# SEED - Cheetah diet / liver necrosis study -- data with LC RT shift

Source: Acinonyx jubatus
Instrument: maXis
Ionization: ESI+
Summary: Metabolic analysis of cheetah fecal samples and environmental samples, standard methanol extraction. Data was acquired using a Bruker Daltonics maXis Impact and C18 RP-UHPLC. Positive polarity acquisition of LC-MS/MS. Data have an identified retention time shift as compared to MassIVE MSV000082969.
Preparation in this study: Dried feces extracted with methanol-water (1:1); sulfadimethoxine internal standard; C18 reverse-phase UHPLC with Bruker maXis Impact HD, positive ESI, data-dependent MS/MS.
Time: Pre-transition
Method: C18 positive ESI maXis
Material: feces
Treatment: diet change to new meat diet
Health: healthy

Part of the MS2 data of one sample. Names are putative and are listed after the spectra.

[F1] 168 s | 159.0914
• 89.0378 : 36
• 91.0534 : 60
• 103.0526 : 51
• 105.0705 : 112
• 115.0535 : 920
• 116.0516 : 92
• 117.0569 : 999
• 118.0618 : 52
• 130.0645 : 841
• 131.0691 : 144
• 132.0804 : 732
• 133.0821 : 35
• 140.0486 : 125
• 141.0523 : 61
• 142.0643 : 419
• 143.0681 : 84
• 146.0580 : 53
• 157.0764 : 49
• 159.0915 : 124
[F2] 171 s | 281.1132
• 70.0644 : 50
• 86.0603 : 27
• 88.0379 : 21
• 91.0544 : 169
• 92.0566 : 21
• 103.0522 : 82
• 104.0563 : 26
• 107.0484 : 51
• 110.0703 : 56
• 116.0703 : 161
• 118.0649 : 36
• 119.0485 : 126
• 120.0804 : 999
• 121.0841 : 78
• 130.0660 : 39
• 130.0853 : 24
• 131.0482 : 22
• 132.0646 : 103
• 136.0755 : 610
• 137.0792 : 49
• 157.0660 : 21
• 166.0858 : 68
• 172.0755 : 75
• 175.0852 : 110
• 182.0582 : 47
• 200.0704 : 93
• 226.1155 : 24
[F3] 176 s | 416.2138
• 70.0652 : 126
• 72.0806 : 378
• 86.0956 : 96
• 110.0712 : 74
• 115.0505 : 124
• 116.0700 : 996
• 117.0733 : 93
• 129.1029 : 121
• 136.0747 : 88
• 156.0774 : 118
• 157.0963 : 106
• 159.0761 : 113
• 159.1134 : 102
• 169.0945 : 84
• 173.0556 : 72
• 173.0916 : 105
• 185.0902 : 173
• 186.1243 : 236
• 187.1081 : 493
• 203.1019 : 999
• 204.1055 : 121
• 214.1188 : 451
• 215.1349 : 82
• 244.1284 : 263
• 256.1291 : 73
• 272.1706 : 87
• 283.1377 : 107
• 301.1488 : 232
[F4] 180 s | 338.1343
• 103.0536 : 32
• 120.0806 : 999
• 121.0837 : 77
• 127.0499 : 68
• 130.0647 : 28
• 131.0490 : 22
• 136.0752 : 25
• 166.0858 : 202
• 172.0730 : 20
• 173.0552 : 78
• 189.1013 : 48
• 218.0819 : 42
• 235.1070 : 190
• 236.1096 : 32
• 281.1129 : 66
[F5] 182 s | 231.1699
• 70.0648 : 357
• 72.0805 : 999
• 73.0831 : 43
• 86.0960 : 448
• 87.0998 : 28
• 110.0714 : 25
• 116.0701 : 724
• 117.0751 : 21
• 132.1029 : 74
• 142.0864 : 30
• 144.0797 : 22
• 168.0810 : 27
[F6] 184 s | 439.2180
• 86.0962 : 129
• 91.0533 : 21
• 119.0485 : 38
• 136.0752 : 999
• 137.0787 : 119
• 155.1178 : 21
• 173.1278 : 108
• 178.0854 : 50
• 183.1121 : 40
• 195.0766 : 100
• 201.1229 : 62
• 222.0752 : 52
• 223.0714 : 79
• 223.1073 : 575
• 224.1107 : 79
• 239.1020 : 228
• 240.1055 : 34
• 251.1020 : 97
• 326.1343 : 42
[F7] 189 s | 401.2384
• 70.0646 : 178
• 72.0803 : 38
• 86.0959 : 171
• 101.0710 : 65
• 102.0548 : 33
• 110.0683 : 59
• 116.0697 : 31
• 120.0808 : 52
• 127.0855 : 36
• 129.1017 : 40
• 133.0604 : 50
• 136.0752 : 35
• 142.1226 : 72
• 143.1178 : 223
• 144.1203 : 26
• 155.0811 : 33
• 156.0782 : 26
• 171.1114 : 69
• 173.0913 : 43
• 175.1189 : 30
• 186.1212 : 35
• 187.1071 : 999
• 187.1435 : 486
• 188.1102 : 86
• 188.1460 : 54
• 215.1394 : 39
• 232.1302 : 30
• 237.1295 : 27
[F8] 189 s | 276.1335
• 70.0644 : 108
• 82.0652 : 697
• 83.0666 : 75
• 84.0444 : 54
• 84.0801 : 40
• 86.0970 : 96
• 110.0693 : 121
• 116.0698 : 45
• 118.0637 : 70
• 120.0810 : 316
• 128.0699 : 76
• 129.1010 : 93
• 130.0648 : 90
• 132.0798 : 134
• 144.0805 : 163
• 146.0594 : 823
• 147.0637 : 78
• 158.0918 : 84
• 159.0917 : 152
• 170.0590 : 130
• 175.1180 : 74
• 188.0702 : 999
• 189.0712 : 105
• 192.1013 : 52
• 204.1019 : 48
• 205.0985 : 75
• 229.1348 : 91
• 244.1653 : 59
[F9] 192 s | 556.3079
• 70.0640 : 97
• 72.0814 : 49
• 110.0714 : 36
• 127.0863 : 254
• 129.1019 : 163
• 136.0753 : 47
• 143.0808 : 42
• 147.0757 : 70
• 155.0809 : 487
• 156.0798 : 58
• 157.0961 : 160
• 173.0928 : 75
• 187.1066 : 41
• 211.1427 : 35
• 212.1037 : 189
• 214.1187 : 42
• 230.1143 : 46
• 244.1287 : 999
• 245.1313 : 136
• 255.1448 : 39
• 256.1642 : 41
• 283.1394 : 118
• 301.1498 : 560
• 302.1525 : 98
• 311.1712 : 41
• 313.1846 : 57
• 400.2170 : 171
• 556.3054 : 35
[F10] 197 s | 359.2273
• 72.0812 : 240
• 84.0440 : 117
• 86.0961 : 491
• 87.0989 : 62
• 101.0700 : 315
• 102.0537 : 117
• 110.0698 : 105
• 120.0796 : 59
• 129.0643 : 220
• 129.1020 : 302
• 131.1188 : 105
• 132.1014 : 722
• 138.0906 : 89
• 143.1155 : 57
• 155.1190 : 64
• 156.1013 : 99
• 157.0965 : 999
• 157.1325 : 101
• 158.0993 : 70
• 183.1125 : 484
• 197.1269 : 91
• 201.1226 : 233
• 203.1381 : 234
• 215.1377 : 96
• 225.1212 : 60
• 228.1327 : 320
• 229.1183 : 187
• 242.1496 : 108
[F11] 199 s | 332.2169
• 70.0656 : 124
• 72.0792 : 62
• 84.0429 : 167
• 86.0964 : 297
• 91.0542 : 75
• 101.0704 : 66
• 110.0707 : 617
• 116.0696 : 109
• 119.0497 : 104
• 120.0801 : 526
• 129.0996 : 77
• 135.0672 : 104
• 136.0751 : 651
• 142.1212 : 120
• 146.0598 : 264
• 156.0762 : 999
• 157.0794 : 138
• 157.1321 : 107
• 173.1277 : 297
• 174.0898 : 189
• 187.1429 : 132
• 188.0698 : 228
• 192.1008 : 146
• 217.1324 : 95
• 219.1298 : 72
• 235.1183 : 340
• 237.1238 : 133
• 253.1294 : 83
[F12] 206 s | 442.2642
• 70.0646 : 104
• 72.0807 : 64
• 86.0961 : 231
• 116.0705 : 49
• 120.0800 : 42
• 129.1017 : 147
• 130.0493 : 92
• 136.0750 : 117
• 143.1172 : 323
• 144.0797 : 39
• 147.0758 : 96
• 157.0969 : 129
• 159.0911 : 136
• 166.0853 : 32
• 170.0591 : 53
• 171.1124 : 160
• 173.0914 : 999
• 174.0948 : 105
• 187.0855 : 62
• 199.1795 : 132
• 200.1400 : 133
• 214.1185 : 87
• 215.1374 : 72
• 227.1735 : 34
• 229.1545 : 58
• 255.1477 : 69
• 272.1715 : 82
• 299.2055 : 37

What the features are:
F1 (159.0914): Likely formula C10H10N2 ([M+H]+, ion C10H11N2+).
Assigned peaks: 91.0534 C7H7+ (C3H4N2 lost); 105.0705 C8H9+ (C2H2N2 lost); 115.0535 C9H7+ (CH4N2 lost); 117.0569 C8H7N+•; 130.0645 C9H8N+ (CH3N lost); 132.0804 C9H10N+ (HCN lost); 142.0643 C10H8N+ (NH3 lost); 159.0915 C10H11N2+ precursor
Chance of each structure for C10H10N2 [M+H]+: 1,2,3,4-tetrahydropyrrolo[2,3-b]indole, c1ccc2c3c([nH]c2c1)NCC3: 0.39; 3-(aziridin-2-yl)-1H-indole, c1ccc2c(C3CN3)c[nH]c2c1: 0.10; 2-(1H-indol-3-yl)ethanimine, N=CCc1c[nH]c2ccccc12: 0.06; other: 0.45
F2 (281.1132): Likely formula C13H16N2O5 ([M+H]+, ion C13H17N2O5+). Class: Carboxylic acids and derivatives.
Assigned peaks: 70.0644 C4H8N+; 91.0544 C7H7+; 107.0484 C7H7O+; 116.0703 C5H10NO2+; 119.0485 C8H7O+; 120.0804 C8H10N+; 132.0646 C5H10NO3+; 136.0755 C8H10NO+; 166.0858 C9H12NO2+; 172.0755 C11H10NO+; 200.0704 C12H10NO2+ (CH7NO3 lost)
Chance of each structure for C13H16N2O5 [M+H]+: H-phe-asp-oh, NC(Cc1ccccc1)C(=O)NC(CC(=O)O)C(=O)O: 0.38; Asp-Phe, NC(CC(=O)O)C(=O)NC(Cc1ccccc1)C(=O)O: 0.09; other: 0.53
F3 (416.2138): Likely formula C17H29N5O7 ([M+H]+, ion C17H30N5O7+). Confidence 0.97.
Assigned peaks: 70.0652 C4H8N+; 72.0806 C4H10N+; 86.0956 C5H12N+; 110.0712 C5H8N3+; 115.0505 C4H7N2O2+; 116.0700 C5H10NO2+; 129.1029 C6H13N2O+; 136.0747 C8H10NO+; 156.0774 C6H10N3O2+; 157.0963 C7H13N2O2+; 159.0761 C6H11N2O3+; 159.1134 C7H15N2O2+; 173.0556 C6H9N2O4+; 173.0916 C7H13N2O3+; 185.0902 C6H11N5O2+•; 186.1243 C8H16N3O2+; 187.1081 C8H15N2O3+; 203.1019 C8H15N2O4+; 214.1188 C9H16N3O3+; 244.1284 C10H18N3O4+; 256.1291 C11H18N3O4+; 272.1706 C11H22N5O3+; 301.1488 C12H21N4O5+
Chance of each structure for C17H29N5O7 [M+H]+: CC(C)C(NC(=O)CNC(=O)CN)C(=O)NC(CO)C(=O)N1CCCC1C(=O)O (in silico): 0.21; other: 0.79
F4 (338.1343): Likely formula C15H19N3O6 ([M+H]+, ion C15H20N3O6+).
Assigned peaks: 120.0806 C8H10N+; 127.0499 C5H7N2O2+; 166.0858 C9H12NO2+; 173.0552 C6H9N2O4+; 189.1013 C11H13N2O+; 218.0819 C12H12NO3+; 235.1070 C12H15N2O3+; 281.1129 C13H17N2O5+ (C2H3NO lost)
Chance of each structure for C15H19N3O6 [M+H]+: Gly-Asp-Phe, NCC(=O)NC(CC(=O)O)C(=O)NC(Cc1ccccc1)C(=O)O: 0.55; other: 0.45
F5 (231.1699): Likely formula C11H22N2O3 ([M+H]+, ion C11H23N2O3+). Confidence 0.98.
Assigned peaks: 70.0648 C4H8N+; 72.0805 C4H10N+; 86.0960 C5H12N+; 116.0701 C5H10NO2+
F6 (439.2180): Likely formula C20H30N4O7 ([M+H]+, ion C20H31N4O7+). Confidence 0.99.
Assigned peaks: 86.0962 C5H12N+; 136.0752 C8H10NO+; 173.1278 C8H17N2O2+; 178.0854 C10H12NO2+; 183.1121 C9H15N2O2+; 195.0766 C9H11N2O3+; 201.1229 C9H17N2O3+; 222.0752 C11H12NO4+; 223.0714 C10H11N2O4+; 223.1073 C11H15N2O3+; 239.1020 C11H15N2O4+; 251.1020 C12H15N2O4+; 326.1343 C14H20N3O6+
Chance of each structure for C20H30N4O7 [M+H]+: CC(C)CC(N)C(=O)NC(CO)C(=O)NC(Cc1ccc(O)cc1)C(=O)NCC(=O)O (in silico): 0.11; CCC(C)C(N)C(=O)NC(CO)C(=O)NC(Cc1ccc(O)cc1)C(=O)NCC(=O)O (in silico): 0.06; other: 0.83
F7 (401.2384): Likely formula C18H32N4O6 ([M+H]+, ion C18H33N4O6+). Confidence 0.95.
Assigned peaks: 70.0646 C4H8N+; 86.0959 C5H12N+; 101.0710 C4H9N2O+; 120.0808 C8H10N+; 133.0604 C4H9N2O3+; 142.1226 C8H16NO+; 143.1178 C7H15N2O+; 173.0913 C7H13N2O3+; 187.1071 C8H15N2O3+; 187.1435 C9H19N2O2+
Chance of each structure for C18H32N4O6 [M+H]+: CCC(C)C(NC(=O)C(N)C(C)O)C(=O)N1CCCC1C(=O)NC(C)C(=O)O (in silico): 0.08; CC(C)CC(NC(=O)C(N)C(C)O)C(=O)N1CCCC1C(=O)NC(C)C(=O)O (in silico): 0.06; other: 0.86
F8 (276.1335): Likely formula C14H17N3O3 ([M+H]+, ion C14H18N3O3+).
Assigned peaks: 70.0644 C4H8N+; 82.0652 C5H8N+; 84.0444 C4H6NO+; 86.0970 C5H12N+; 116.0698 C5H10NO2+; 120.0810 C8H10N+; 128.0699 C6H10NO2+; 130.0648 C9H8N+; 132.0798 C9H10N+; 144.0805 C10H10N+; 146.0594 C9H8NO+; 158.0918 C6H12N3O2+; 159.0917 C10H11N2+; 170.0590 C11H8NO+; 188.0702 C11H10NO2+ (C3H8N2O lost); 192.1013 C11H14NO2+ (C3H4N2O lost); 204.1019 C12H14NO2+ (C2H4N2O lost)
Chance of each structure for C14H17N3O3 [M+H]+: Alanyl-tryptophan, CC(N)C(=O)NC(Cc1c[nH]c2ccccc12)C(=O)O: 0.48; other: 0.52
F9 (556.3079): Likely formula C24H41N7O8 ([M+H]+, ion C24H42N7O8+). Confidence 0.93.
Assigned peaks: 72.0814 C4H10N+; 127.0863 C6H11N2O+; 129.1019 C6H13N2O+; 136.0753 C8H10NO+; 143.0808 C6H11N2O2+; 147.0757 C5H11N2O3+; 155.0809 C7H11N2O2+; 156.0798 C11H10N+; 157.0961 C7H13N2O2+; 173.0928 C7H13N2O3+; 187.1066 C8H15N2O3+; 214.1187 C9H16N3O3+; 244.1287 C10H18N3O4+; 256.1642 C12H22N3O3+; 301.1498 C12H21N4O5+; 311.1712 C14H23N4O4+; 313.1846 C13H29O8+; 400.2170 C17H30N5O6+; 556.3054 C24H42N7O8+ precursor
F10 (359.2273): Likely formula C16H30N4O5 ([M+H]+, ion C16H31N4O5+).
Assigned peaks: 72.0812 C4H10N+; 84.0440 C4H6NO+; 86.0961 C5H12N+; 101.0700 C4H9N2O+; 129.1020 C6H13N2O+; 132.1014 C6H14NO2+; 138.0906 C8H12NO+; 156.1013 C8H14NO2+; 157.0965 C7H13N2O2+; 157.1325 C8H17N2O+; 183.1125 C9H15N2O2+; 201.1226 C9H17N2O3+; 203.1381 C9H19N2O3+; 215.1377 C10H19N2O3+; 229.1183 C10H17N2O4+; 242.1496 C11H20N3O3+
F11 (332.2169): Likely formula C15H29N3O5 ([M+H]+, ion C15H30N3O5+).
Assigned peaks: 70.0656 C4H8N+; 86.0964 C5H12N+; 91.0542 C7H7+; 101.0704 C4H9N2O+; 110.0707 C5H8N3+; 116.0696 C5H10NO2+; 119.0497 C8H7O+; 120.0801 C8H10N+; 135.0672 C8H9NO+•; 136.0751 C8H10NO+; 146.0598 C9H8NO+; 156.0762 C6H10N3O2+; 173.1277 C8H17N2O2+; 187.1429 C9H19N2O2+; 217.1324 C13H17N2O+; 237.1238 C12H17N2O3+ (C3H13NO2 lost)
F12 (442.2642): Likely formula C20H35N5O6 ([M+H]+, ion C20H36N5O6+).
Assigned peaks: 70.0646 C4H8N+; 72.0807 C4H10N+; 86.0961 C5H12N+; 116.0705 C5H10NO2+; 120.0800 C8H10N+; 129.1017 C6H13N2O+; 130.0493 C5H8NO3+; 136.0750 C8H10NO+; 143.1172 C7H15N2O+; 147.0758 C5H11N2O3+; 157.0969 C7H13N2O2+; 159.0911 C10H11N2+; 170.0591 C11H8NO+; 171.1124 C8H15N2O2+; 173.0914 C7H13N2O3+; 187.0855 C11H11N2O+; 199.1795 C11H23N2O+; 214.1185 C9H16N3O3+; 229.1545 C11H21N2O3+; 272.1715 C11H22N5O3+
